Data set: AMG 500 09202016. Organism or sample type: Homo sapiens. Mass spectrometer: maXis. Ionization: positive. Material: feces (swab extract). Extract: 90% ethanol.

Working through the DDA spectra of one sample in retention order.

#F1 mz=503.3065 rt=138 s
87.0442|133 (C4H7O2+)
89.0598|889 (C4H9O2+ (piece *CCOCCO))
102.0674|31
107.0703|57 (C4H11O3+ (piece *OCCOCCO))
131.0712|43 (C6H11O3+)
133.0867|1000 (C6H13O3+ (piece *CCOCCOCCO))
134.0904|58
175.0956|46 (C8H15O4+)
177.1130|454 (C8H17O4+ (piece *CCOCCOCCOCCO))
178.1131|44
221.1367|92
459.2801|141
500.2362|43
503.3113|60 (C22H47O12+ precursor)
Interpretation: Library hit: undecaethylene glycol; C22H46O12; [M+H]+; OCCOCCOCCOCCOCCOCCOCCOCCOCCOCCOCCO.

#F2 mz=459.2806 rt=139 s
87.0435|72 (C4H7O2+)
89.0598|1000 (C4H9O2+)
107.0702|33 (C4H11O3+)
131.0702|47 (C6H11O3+)
133.0862|968 (C6H13O3+)
134.0896|53
177.1124|398 (C8H17O4+)
221.1384|66 (C10H21O5+)
415.2541|35 (C18H39O10+ (C2H4O lost))
459.2805|110 (C20H43O11+ precursor)
Interpretation: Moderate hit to decaethylene glycol, C(COCCO)OCCOCCOCCOCCOCCOCCOCCOCCO; C20H42O11 as [M+H]+. The formula is firmer than the structure.

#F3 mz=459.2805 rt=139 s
87.0443|59 (C4H7O2+)
89.0597|954 (C4H9O2+)
90.0631|43
107.0707|40 (C4H11O3+)
131.0699|39 (C6H11O3+)
133.0860|1000 (C6H13O3+)
134.0896|73
177.1120|391 (C8H17O4+)
221.1381|68 (C10H21O5+)
459.2785|113 (C20H43O11+ precursor)
Interpretation: Formula C20H42O11, ion [M+H]+. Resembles decaethylene glycol (OCCOCCOCCOCCOCCOCCOCCOCCOCCOCCO) but not peak for peak; possibly an isomer.

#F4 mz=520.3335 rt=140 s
87.0453|104
89.0598|718 (C4H9O2+)
103.0385|57
107.0708|41
133.0862|1000 (C6H13O3+)
134.0901|125
135.1025|33
175.0985|30
177.1125|583 (C8H17O4+)
221.1389|93 (C10H21O5+)
239.1476|46
265.1593|37
371.2245|49
415.2596|56
459.2819|121
503.3035|638 (C22H47O12+ (NH3 lost))
504.3109|109
Interpretation: Tentative: undecaethylene glycol (C22H46O12, [M+NH4]+), OCCOCCOCCOCCOCCOCCOCCOCCOCCOCCOCCO, or a close isomer.

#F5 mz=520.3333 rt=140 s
87.0443|106 (C4H7O2+)
89.0592|699 (C4H9O2+)
131.0701|51 (C6H11O3+)
133.0860|1000 (C6H13O3+)
134.0896|40
175.0984|57
177.1125|566 (C8H17O4+)
221.1373|111 (C10H21O5+)
283.1751|90
309.1842|45
353.2115|38
371.2281|45
415.2501|65
459.2761|92
503.3051|738 (C22H47O12+ (NH3 lost))
504.3123|148
505.3127|38
520.3336|172 (C22H50NO12+ precursor)
Interpretation: Tentative: undecaethylene glycol (C22H46O12, [M+NH4]+), OCCOCCOCCOCCOCCOCCOCCOCCOCCOCCOCCO, or a close isomer.

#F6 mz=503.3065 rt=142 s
87.0441|71 (C4H7O2+)
89.0597|1000 (C4H9O2+ (piece *CCOCCO))
107.0688|34
131.0695|46 (C6H11O3+)
133.0862|924 (C6H13O3+ (piece *CCOCCOCCO))
134.0897|53
177.1124|390 (C8H17O4+ (piece *CCOCCOCCOCCO))
221.1384|64 (C10H21O5+ (piece *CCOCCOCCOCCOCCO))
503.3068|91 (C22H47O12+ precursor)
Interpretation: [M+H]+, C22H46O12, C(COCCOCCOCCO)OCCOCCOCCOCCOCCOCCOCCO, undecaethylene glycol [level 2] Possibly an in-source product of F4.

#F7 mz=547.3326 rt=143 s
87.0443|148 (C4H7O2+)
89.0595|1000 (C4H9O2+)
90.0632|36
107.0709|54 (C4H11O3+)
117.0895|33
131.0702|55 (C6H11O3+)
133.0858|944 (C6H13O3+)
134.0906|100
175.0959|77 (C8H15O4+)
177.1121|428 (C8H17O4+)
178.1129|46
221.1413|117
283.1732|65
415.2503|32
503.3012|91
547.3316|126 (C24H51O13+ precursor)
Interpretation: Ion formula C24H51O13+; adduct and structure open. Confidence 0.99.

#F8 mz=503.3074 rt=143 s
87.0441|84 (C4H7O2+)
89.0597|987 (C4H9O2+ (piece *CCOCCO))
107.0705|32 (C4H11O3+ (piece *OCCOCCO))
131.0698|40 (C6H11O3+)
133.0860|1000 (C6H13O3+ (piece *CCOCCOCCO))
134.0903|58
177.1129|431 (C8H17O4+ (piece *CCOCCOCCOCCO))
221.1388|84 (C10H21O5+ (piece *CCOCCOCCOCCOCCO))
503.3055|98 (C22H47O12+ precursor)
Interpretation: Putatively undecaethylene glycol (C22H46O12, [M+H]+): OCCOCCOCCOCCOCCOCCOCCOCCOCCOCCOCCO Possibly an in-source product of F4.

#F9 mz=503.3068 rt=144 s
87.0441|76 (C4H7O2+)
89.0598|1000 (C4H9O2+ (piece *CCOCCO))
90.0634|30
131.0704|45 (C6H11O3+)
133.0859|904 (C6H13O3+ (piece *CCOCCOCCO))
134.0897|48
175.0967|38 (C8H15O4+)
177.1123|377 (C8H17O4+ (piece *CCOCCOCCOCCO))
221.1394|69 (C10H21O5+ (piece *CCOCCOCCOCCOCCO))
503.3056|108 (C22H47O12+ precursor)
Interpretation: Neutral formula C22H46O12 ([M+H]+); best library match undecaethylene glycol, SMILES C(O)COCCOCCOCCOCCOCCOCCOCCOCCOCCOCCO. May be an in-source fragment of F5.

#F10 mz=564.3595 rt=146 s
87.0433|111 (C4H7O2+)
89.0596|822 (C4H9O2+)
103.0394|82
131.0705|66 (C6H11O3+)
133.0861|1000 (C6H13O3+)
134.0895|88
175.0958|50 (C8H15O4+)
177.1126|589 (C8H17O4+)
221.1378|185 (C10H21O5+)
265.1645|72 (C12H25O6+)
283.1747|51
309.1905|62 (C14H29O7+)
327.2014|50
353.2174|63
503.3041|72 (C22H47O12+ (C2H7NO lost))
547.3322|891 (C24H51O13+ (NH3 lost))
548.3353|214
564.3588|393 (C24H54NO13+ precursor)
Interpretation: [M+NH4]+ of C24H50O13. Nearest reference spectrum dodecaethylene glycol, OCCOCCOCCOCCOCCOCCOCCOCCOCCOCCOCCOCCO; the fit is partial, so an isomer is as likely.

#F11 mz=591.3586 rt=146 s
87.0438|108 (C4H7O2+)
89.0596|840 (C4H9O2+ (piece *CCOCCO))
90.0625|41
131.0712|48 (C6H11O3+)
133.0862|1000 (C6H13O3+ (piece *CCOCCOCCO))
134.0896|68
175.0953|67
177.1126|430 (C8H17O4+ (piece *CCOCCOCCOCCO))
178.1147|31
221.1385|158 (C10H21O5+ (piece *CCOCCOCCOCCOCCO))
265.1614|36
503.3075|38
591.3592|112 (C26H55O14+ precursor)
Interpretation: C26H54O14, seen as [M+H]+. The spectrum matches HO-PEG13-OH, O(CCOCCOCCO)CCOCCOCCOCCOCCOCCOCCOCCOCCOCCO (MSI level 2).

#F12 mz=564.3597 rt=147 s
87.0440|98 (C4H7O2+)
89.0600|870 (C4H9O2+)
103.0389|136
131.0711|55 (C6H11O3+)
133.0862|1000 (C6H13O3+)
134.0897|53
147.0664|47
175.0964|56 (C8H15O4+)
177.1124|547 (C8H17O4+)
178.1147|59
221.1380|154 (C10H21O5+)
265.1663|62 (C12H25O6+)
283.1756|59
327.2011|56
503.3065|49 (C22H47O12+ (C2H7NO lost))
547.3330|827 (C24H51O13+ (NH3 lost))
548.3353|148
564.3607|413 (C24H54NO13+ precursor)
Interpretation: Formula C24H50O13, ion [M+NH4]+. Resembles dodecaethylene glycol (OCCOCCOCCOCCOCCOCCOCCOCCOCCOCCOCCOCCO) but not peak for peak; possibly an isomer.

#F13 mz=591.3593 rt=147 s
87.0446|108 (C4H7O2+)
89.0598|966 (C4H9O2+ (piece *CCOCCO))
90.0639|36
107.0704|45
131.0699|78 (C6H11O3+)
133.0861|1000 (C6H13O3+ (piece *CCOCCOCCO))
134.0891|72
175.0979|56
177.1121|486 (C8H17O4+ (piece *CCOCCOCCOCCO))
178.1169|34
221.1390|110 (C10H21O5+ (piece *CCOCCOCCOCCOCCO))
265.1637|47 (C12H25O6+ (piece *CCOCCOCCOCCOCCOCCO))
283.1751|35
309.1920|34
591.3569|135 (C26H55O14+ precursor)
Interpretation: C26H54O14, seen as [M+H]+. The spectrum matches HO-PEG13-OH, OCCOCCOCCOCCOCCOCCOCCOCCOCCOCCOCCOCCOCCO (MSI level 2).

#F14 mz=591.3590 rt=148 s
87.0439|115 (C4H7O2+)
89.0597|978 (C4H9O2+ (piece *CCOCCO))
90.0631|36
107.0704|35
131.0703|63 (C6H11O3+)
133.0862|1000 (C6H13O3+ (piece *CCOCCOCCO))
134.0900|70
175.0963|64 (C8H15O4+)
177.1121|514 (C8H17O4+ (piece *CCOCCOCCOCCO))
221.1386|116 (C10H21O5+ (piece *CCOCCOCCOCCOCCO))
265.1650|54 (C12H25O6+ (piece *CCOCCOCCOCCOCCOCCO))
591.3575|142 (C26H55O14+ precursor)
Interpretation: Neutral formula C26H54O14 ([M+H]+); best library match HO-PEG13-OH, SMILES OCCOCCOCCOCCOCCOCCOCCOCCOCCOCCOCCOCCOCCO.

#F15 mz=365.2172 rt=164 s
81.0697|47 (C6H9+)
89.0603|35
97.1017|46 (C7H13+)
117.0909|100 (C6H13O2+)
195.1227|33
215.1276|1000 (C11H19O4+ (C6H14O4 lost))
216.1311|114
245.1196|98
259.1569|73
303.1777|42
347.2052|267 (C17H31O7+ (H2O lost))
Interpretation: Ion C17H33O8+, likely [M+H]+ of C17H32O8; structure open. Confidence 0.96.
Possible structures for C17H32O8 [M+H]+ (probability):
O=C(O)CCCCCCCC(=O)OCCOCCOCCOCCO (in silico) (20%)
bis[2-(2-hydroxyethoxy)ethyl] nonanedioate, O=C(CCCCCCCC(=O)OCCOCCO)OCCOCCO (3%)
none of these (77%)

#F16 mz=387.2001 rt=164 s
89.0595|124 (C4H9O2+)
90.0689|26
102.0668|31
124.0796|25
133.0850|54 (C6H13O3+)
135.1073|18
142.0961|15
154.0853|15
171.0300|16
177.1113|39 (C8H17O4+)
199.1246|13
200.0930|16
209.8804|17
229.0984|13
267.1071|21 (C10H19O8+ (C7H13Na lost))
347.2718|14
351.2121|13
387.1989|1000 (C17H32NaO8+ precursor)
Interpretation: Ion C17H32NaO8+, likely [M+Na]+ of C17H32O8; structure open. This ion alone may not settle the call. Confidence 0.92.

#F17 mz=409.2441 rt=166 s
89.0596|75 (C4H9O2+)
133.0865|50 (C6H13O3+)
215.1284|1000 (C11H19O4+ (C8H18O5 lost))
216.1309|115
259.1554|77 (C13H23O5+ (C6H14O4 lost))
303.1801|77 (C15H27O6+ (C4H10O3 lost))
391.2338|191 (C19H35O8+ (H2O lost))
392.2385|43
Interpretation: Ion C19H37O9+, likely [M+H]+ of C19H36O9; structure open. Confidence 0.90.
Possible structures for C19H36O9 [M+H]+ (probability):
O=C(O)CCCCCCCC(=O)OCCOCCOCCOCCOCCO (in silico) (20%)
none of these (80%)

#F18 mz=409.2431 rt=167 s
89.0595|95 (C4H9O2+)
133.0863|76 (C6H13O3+)
215.1279|1000 (C11H19O4+ (C8H18O5 lost))
216.1324|125
259.1514|79
303.1809|87 (C15H27O6+ (C4H10O3 lost))
391.2306|167 (C19H35O8+ (H2O lost))
392.2376|31
Interpretation: Ion C19H37O9+, likely [M+H]+ of C19H36O9; structure open. Confidence 0.97.
Possible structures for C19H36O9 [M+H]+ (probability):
O=C(O)CCCCCCCC(=O)OCCOCCOCCOCCOCCO (in silico) (20%)
none of these (80%)

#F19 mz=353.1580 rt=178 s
79.0557|77
93.0694|61 (C7H9+)
95.0866|41 (C7H11+)
109.1009|48 (C8H13+)
117.0695|46 (C9H9+)
133.1005|85 (C10H13+)
143.1083|72
151.1110|237 (C10H15O+)
157.1029|48
173.0927|45 (C10H14NaO+ (C6H12O6 lost))
175.1104|112 (C10H16NaO+ (C6H10O6 lost))
211.1346|47
233.1118|42
235.1331|467 (C14H19O3+ (C2H7NaO4 lost))
293.1385|375 (C16H21O5+ (H5NaO2 lost))
294.1416|66
351.1761|50
353.1567|1000 (C16H26NaO7+ precursor)
Interpretation: Ion C16H26NaO7+, likely [M+Na]+ of C16H26O7; structure open. Confidence 0.93.

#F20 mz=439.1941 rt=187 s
81.0707|18 (C6H9+)
95.0856|25 (C7H11+)
107.0856|33 (C8H11+)
119.0846|95 (C9H11+)
133.1015|43 (C10H13+)
159.1171|55 (C12H15+)
177.1301|71
199.0953|22
215.1259|19 (C9H20NaO4+)
217.1134|22
237.1486|27 (C14H21O3+)
297.1720|20
319.1498|72 (C16H24NaO5+ (C4H8O4 lost))
379.1714|283 (C18H28NaO7+ (C2H4O2 lost))
380.1732|36
437.1787|84
437.2256|29
439.1945|1000 (C20H32NaO9+ precursor)
Interpretation: Ion C20H32NaO9+, likely [M+Na]+ of C20H32O9; structure open. Confidence 0.93.

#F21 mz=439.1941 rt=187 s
91.0541|24 (C7H7+)
109.0997|31
115.0541|23 (C9H7+)
119.0841|72
135.1152|39
157.1038|21
159.1171|60 (C12H15+)
177.1243|83 (C10H18NaO+)
297.1693|54
319.1523|76
377.1625|26
379.1740|407 (C18H28NaO7+ (C2H4O2 lost))
380.1769|23
381.1898|24
437.1754|44
437.2159|33
437.2418|42
439.1938|1000 (C20H32NaO9+ precursor)
Interpretation: Ion C20H32NaO9+, likely [M+Na]+ of C20H32O9; structure open. Likely class: Carboxylic acids and derivatives. Confidence 0.94.
Possible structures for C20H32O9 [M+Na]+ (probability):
CCCCC(OC(C)=O)C(OC(C)=O)C(OC(C)=O)C(CCCC=O)OC(C)=O (8%)
CC(=O)OC(C)CC(CC(CC1CC(OC(C)=O)CCO1)OC(C)=O)OC(C)=O (7%)
none of these (85%)

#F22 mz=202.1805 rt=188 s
90.0570|12
156.1739|39 (C10H22N+ (CH2O2 lost))
174.1863|316 (C10H24NO+ (CO lost))
184.1691|142 (C11H22NO+ (H2O lost))
185.1771|17
202.1809|1000 (C11H24NO2+ precursor)
Interpretation: Ion formula C11H24NO2+; adduct and structure open. Confidence 1.00.

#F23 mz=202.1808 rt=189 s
156.1742|65 (C10H22N+ (CH2O2 lost))
174.1855|444 (C10H24NO+ (CO lost))
175.1900|35
184.1691|178 (C11H22NO+ (H2O lost))
202.1812|1000 (C11H24NO2+ precursor)
Interpretation: Ion formula C11H24NO2+; adduct and structure open. Confidence 1.00.

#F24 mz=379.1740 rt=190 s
79.0551|278 (C6H7+)
80.0564|96
93.0700|198 (C7H9+)
105.0452|78
119.0886|78
121.1004|942 (C9H13+)
161.1284|89
177.1266|250 (C12H17O+)
181.1220|111 (C11H17O2+ (C7H11NaO5 lost))
237.1507|439
241.1438|138 (C13H21O4+ (C5H7NaO3 lost))
259.1306|165 (C14H20NaO3+ (C4H8O4 lost))
301.1663|150 (C15H25O6+ (C3H3NaO lost))
319.1522|729 (C16H24NaO5+ (C2H4O2 lost))
320.1599|84
321.1646|193
323.1518|75
379.1734|1000
Interpretation: Ion C18H28NaO7+, likely [M+Na]+ of C18H28O7; structure open. Likely class: Carboxylic acids and derivatives. Confidence 0.97.

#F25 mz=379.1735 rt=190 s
81.0700|86 (C6H9+)
93.0693|422 (C7H9+)
107.0882|85
121.1009|734 (C9H13+)
122.1051|132
135.1159|249 (C10H15+)
143.1039|99
161.1320|157 (C12H17+)
177.1286|221
237.1483|594 (C14H21O3+ (C4H7NaO4 lost))
241.1499|117
259.1336|82 (C16H19O3+ (C2H9NaO4 lost))
301.1637|317
319.1540|1000 (C18H23O5+ (H5NaO2 lost))
320.1641|163
321.1704|446 (C18H25O5+ (H3NaO2 lost))
377.0393|87
379.1725|895 (C18H28NaO7+ precursor)
Interpretation: Ion C18H28NaO7+, likely [M+Na]+ of C18H28O7; structure open. Confidence 0.94.

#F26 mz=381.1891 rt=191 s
81.0679|24
93.0696|82 (C7H9+)
105.0696|44 (C8H9+)
121.1010|131 (C9H13+)
122.1047|25
133.0973|27
161.1330|66 (C12H17+)
177.1310|52
237.1495|105 (C14H21O3+ (C4H9NaO4 lost))
239.1607|25 (C12H24NaO3+ (C6H6O4 lost))
259.1320|30
261.1492|34 (C16H21O3+ (C2H9NaO4 lost))
319.1526|201
321.1666|272 (C16H26NaO5+ (C2H4O2 lost))
322.1723|47
323.1497|72
379.1746|232
381.1875|1000 (C18H30NaO7+ precursor)
Interpretation: Ion C18H30NaO7+, likely [M+Na]+ of C18H30O7; structure open. Confidence 0.97.
Possible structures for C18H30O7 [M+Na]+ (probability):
2-[6-(2,4-diacetyloxybutyl)-3-methyloxan-2-yl]ethyl acetate, CC(=O)OCCC(CC1CCC(C)C(CCOC(C)=O)O1)OC(C)=O (16%)
none of these (84%)

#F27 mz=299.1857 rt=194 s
81.0695|230 (C6H9+)
95.0880|237
105.0503|141
107.0845|451 (C8H11+ (C8H16O5 lost))
119.0879|349
121.1014|1000 (C9H13+ (C7H14O5 lost))
133.0733|188
137.1320|194 (C10H17+ (C6H10O5 lost))
145.0968|211
161.1325|250 (C12H17+ (C4H10O5 lost))
179.1427|612 (C12H19O+ (C4H8O4 lost))
195.1423|168
237.1131|161 (C13H17O4+ (C3H10O lost))
239.1659|293
252.1727|148 (C15H24O3+•)
257.2506|237
297.1285|250
299.1879|352 (C16H27O5+ precursor)
Interpretation: Ion formula C16H27O5+; adduct and structure open. Confidence 0.97.
Possible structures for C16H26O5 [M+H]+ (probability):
Artemether, COC1OC2OC3(C)CCC4C(C)CCC(C1C)C24OO3 (34%)
COC1OC(OC(C)=O)C23OCCC2C(C)CCC3C1C (15%)
CC(=O)OCCCC(=O)C1(C)CC(OC(C)=O)CC1(C)C (13%)
none of these (38%)

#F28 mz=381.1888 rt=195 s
81.0677|27
93.0696|36 (C7H9+)
95.0490|45 (C6H7O+)
119.0874|25
121.1016|72 (C9H13+)
122.1030|26
135.1174|23 (C10H15+)
145.0995|66
179.1451|56
203.1433|30 (C14H19O+ (C4H11NaO6 lost))
261.1471|85
319.1508|31 (C16H24NaO5+ (C2H6O2 lost))
321.1665|370 (C16H26NaO5+ (C2H4O2 lost))
322.1671|69
323.1478|66
323.1840|22
379.1733|73
381.1895|1000 (C18H30NaO7+ precursor)
Interpretation: Ion C18H30NaO7+, likely [M+Na]+ of C18H30O7; structure open. Confidence 0.94.
Possible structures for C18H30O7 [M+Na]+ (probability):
2-[6-(2,4-diacetyloxybutyl)-3-methyloxan-2-yl]ethyl acetate, CC(=O)OCCC(CC1CCC(C)C(CCOC(C)=O)O1)OC(C)=O (18%)
none of these (82%)

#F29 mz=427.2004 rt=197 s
85.0998|197
89.0587|400 (C4H9O2+)
94.0340|34
99.0072|56 (C4H3O3+)
99.0440|39
107.0707|362 (C4H11O3+)
133.0863|48 (C6H13O3+)
143.0342|768 (C6H7O4+)
143.1059|90 (C8H15O2+)
144.0410|62
145.0491|717 (C6H9O4+)
157.1006|40
189.1225|41
206.9972|75 (C6H7O6S+)
225.0063|1000 (C6H9O7S+)
226.0130|83
227.0022|66 (C9H7O5S+)
387.3606|32
Interpretation: Ion C18H35O9S+, likely [M+H]+ of C18H34O9S; structure open. Confidence 0.94.
Possible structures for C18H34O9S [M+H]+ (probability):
CCCCCCCCCCOCCOCCOC(=O)CC(C(=O)O)S(=O)(=O)O (in silico) (9%)
CCCCCCCCCCOCCOCCOC(=O)C(CC(=O)O)S(=O)(=O)O (in silico) (7%)
none of these (84%)
